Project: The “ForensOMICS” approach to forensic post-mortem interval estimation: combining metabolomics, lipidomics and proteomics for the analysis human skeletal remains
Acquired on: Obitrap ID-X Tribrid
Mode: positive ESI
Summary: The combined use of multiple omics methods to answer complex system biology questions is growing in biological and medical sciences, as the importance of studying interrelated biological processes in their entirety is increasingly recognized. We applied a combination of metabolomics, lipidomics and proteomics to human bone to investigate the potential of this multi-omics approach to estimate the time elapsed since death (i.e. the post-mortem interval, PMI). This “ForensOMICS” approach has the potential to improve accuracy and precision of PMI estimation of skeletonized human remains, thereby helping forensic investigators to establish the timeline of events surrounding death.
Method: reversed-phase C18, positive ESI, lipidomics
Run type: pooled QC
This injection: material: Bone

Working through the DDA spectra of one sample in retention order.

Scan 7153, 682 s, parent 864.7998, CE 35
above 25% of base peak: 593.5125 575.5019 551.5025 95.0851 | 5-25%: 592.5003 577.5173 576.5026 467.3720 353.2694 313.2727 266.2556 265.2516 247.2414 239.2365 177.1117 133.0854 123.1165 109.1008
C54H106NO6+; most likely C54H102O6 as [M+NH4]+. No structure assigned. Class: Glycerolipids. (p = 0.91).
Peak assignments: 95.0851 = C7H11+ | 109.1008 = C8H13+ | 123.1165 = C9H15+ | 239.2365 = C16H31O+ | 247.2414 = C18H31+ | 265.2516 = C18H33O+ | 313.2727 = C19H37O3+ | 467.3720 = C28H51O5+ | 551.5025 = C35H67O4+ | 577.5173 = C37H69O4+ | 593.5125 = C37H69O5+

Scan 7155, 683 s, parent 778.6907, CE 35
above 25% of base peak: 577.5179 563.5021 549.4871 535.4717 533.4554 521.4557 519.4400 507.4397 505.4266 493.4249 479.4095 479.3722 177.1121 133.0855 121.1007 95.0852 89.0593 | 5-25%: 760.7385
Ion formula C48H92NO6+; adduct and structure open. Class: Glycerolipids. (p = 0.99).
Peak assignments: 95.0852 = C7H11+ | 121.1007 = C9H13+ | 479.3722 = C29H51O5+ | 479.4095 = C30H55O4+ | 493.4249 = C31H57O4+ | 507.4397 = C32H59O4+ | 519.4400 = C33H59O4+ | 521.4557 = C33H61O4+ | 533.4554 = C34H61O4+ | 535.4717 = C34H63O4+ | 549.4871 = C35H65O4+ | 563.5021 = C36H67O4+ | 577.5179 = C37H69O4+

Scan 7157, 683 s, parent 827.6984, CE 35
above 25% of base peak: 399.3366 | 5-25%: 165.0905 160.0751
Unassigned.

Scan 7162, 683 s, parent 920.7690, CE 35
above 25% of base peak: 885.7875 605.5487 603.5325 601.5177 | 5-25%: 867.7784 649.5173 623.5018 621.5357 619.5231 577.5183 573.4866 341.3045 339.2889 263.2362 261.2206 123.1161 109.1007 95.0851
Best ion formula, uncertain: C59H102NO6+.
Peak assignments: 95.0851 = C7H11+ | 109.1007 = C8H13+ | 123.1161 = C9H15+ | 261.2206 = C18H29O+ | 263.2362 = C18H31O+ | 339.2889 = C21H39O3+ | 341.3045 = C21H41O3+ | 573.4866 = C37H65O4+ | 577.5183 = C37H69O4+ | 601.5177 = C39H69O4+ | 603.5325 = C39H71O4+ | 605.5487 = C39H73O4+ | 623.5018 = C41H67O4+ | 649.5173 = C43H69O4+

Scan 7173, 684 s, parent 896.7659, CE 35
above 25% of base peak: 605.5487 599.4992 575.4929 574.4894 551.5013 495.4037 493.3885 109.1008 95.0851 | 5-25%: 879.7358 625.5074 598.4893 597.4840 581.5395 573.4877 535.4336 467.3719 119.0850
Lipid: TG 54:6 (C57H98O6, [M+NH4]+).
Peak assignments: 95.0851 = C7H11+ | 109.1008 = C8H13+ | 119.0850 = C9H11+ | 467.3719 = C28H51O5+ | 493.3885 = C30H53O5+ | 495.4037 = C30H55O5+ | 535.4336 = C33H59O5+ | 551.5013 = C35H67O4+ | 573.4877 = C37H65O4+ | 597.4840 = C39H65O4+ | 599.4992 = C39H67O4+ | 605.5487 = C39H73O4+
